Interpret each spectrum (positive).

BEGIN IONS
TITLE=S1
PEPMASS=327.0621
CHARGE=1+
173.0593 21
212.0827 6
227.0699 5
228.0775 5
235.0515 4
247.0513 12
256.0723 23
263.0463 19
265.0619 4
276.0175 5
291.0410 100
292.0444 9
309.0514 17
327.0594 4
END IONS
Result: Likely formula C15H15ClO6 ([M+H]+, ion C15H16ClO6+). Observed at 262 s.
Annotated peaks: 173.0593: C11H9O2+ | 227.0699: C14H11O3+ (CH5ClO3 lost) | 247.0513: C14H12ClO2+ (CH4O4 lost) | 256.0723: C15H12O4+• | 263.0463: C14H12ClO3+ (CH2O2 + H2O lost) | 265.0619: C14H14ClO3+ (CH2O3 lost) | 291.0410: C15H12ClO4+ (2 H2O lost) | 309.0514: C15H14ClO5+ (H2O lost) | 327.0594: C15H16ClO6+ precursor

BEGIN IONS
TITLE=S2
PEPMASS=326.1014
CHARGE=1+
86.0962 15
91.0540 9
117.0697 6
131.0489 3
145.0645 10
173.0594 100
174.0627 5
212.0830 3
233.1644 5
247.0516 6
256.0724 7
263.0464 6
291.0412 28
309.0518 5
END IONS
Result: Ion formula C18H16NO5+; adduct and structure open. Observed at 259 s.
Annotated peaks: 91.0540: C7H7+ | 117.0697: C9H9+ | 145.0645: C10H9O+ | 173.0594: C11H9O2+

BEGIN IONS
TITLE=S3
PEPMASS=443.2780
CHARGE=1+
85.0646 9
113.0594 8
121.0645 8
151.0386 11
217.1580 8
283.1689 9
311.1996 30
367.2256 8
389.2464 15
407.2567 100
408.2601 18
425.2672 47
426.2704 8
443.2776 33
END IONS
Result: Ion formula C27H39O5+; adduct and structure open. Observed at 262 s.
Annotated peaks: 85.0646: C5H9O+ | 113.0594: C6H9O2+ | 121.0645: C8H9O+ | 151.0386: C8H7O3+ | 217.1580: C15H21O+ | 283.1689: C19H23O2+ | 311.1996: C21H27O2+ | 367.2256: C24H31O3+ (C3H8O2 lost) | 389.2464: C27H33O2+ (3 H2O lost) | 407.2567: C27H35O3+ (2 H2O lost) | 425.2672: C27H37O4+ (H2O lost) | 443.2776: C27H39O5+ precursor

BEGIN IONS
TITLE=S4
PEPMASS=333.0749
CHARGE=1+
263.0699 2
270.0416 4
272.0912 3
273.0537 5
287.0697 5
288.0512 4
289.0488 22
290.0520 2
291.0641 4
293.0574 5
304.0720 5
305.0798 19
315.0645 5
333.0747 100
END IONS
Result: Ion formula C20H13O5+; adduct and structure open. Observed at 265 s.
Annotated peaks: 263.0699: C17H11O3+ (C3H2O2 lost) | 287.0697: C19H11O3+ (CH2O2 lost) | 291.0641: C18H11O4+ (C2H2O lost) | 304.0720: C19H12O4+• | 305.0798: C19H13O4+ (CO lost) | 315.0645: C20H11O4+ (H2O lost) | 333.0747: C20H13O5+ precursor
Chance of each structure for C20H12O5 [M+H]+: O=C1CCC(O)=c2c1c(O)cc1c3ccc(O)c4c3-c(ccc4=O)c21 22% | 1,4,9-trihydroxy-1,2-dihydroperylene-3,10-dione, O=c1ccc2c3c(c4ccc(O)c5c(=O)ccc2c45)C(O)CC(O)=c13 20% | Halenaquinone, CC12CCC(=O)c3coc(c31)C(=O)c1cc3c(cc12)C(=O)C=CC3=O 7% | other 51%

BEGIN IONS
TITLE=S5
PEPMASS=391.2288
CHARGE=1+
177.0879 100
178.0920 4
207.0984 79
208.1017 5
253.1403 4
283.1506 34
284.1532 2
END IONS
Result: Neutral formula C15H30N6O6 ([M+H]+); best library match Hexa(methoxymethyl)melamine, SMILES COCN(COC)c1nc(N(COC)COC)nc(N(COC)COC)n1. Class: Organic nitrogen compounds / Organonitrogen compounds. Observed at 262 s.
Annotated peaks: 177.0879: C7H9N6+ | 207.0984: C8H11N6O+

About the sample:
Organism: Alternaria
MS platform: Q Exactive
Preparation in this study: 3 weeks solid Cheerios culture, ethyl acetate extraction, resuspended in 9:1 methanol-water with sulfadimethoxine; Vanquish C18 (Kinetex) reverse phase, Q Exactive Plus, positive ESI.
Time: 3 weeks
Method: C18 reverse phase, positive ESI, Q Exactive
Material: fungal culture extract
Extract: ethyl acetate
Study: Chemical and Genetic Fungal Diversity
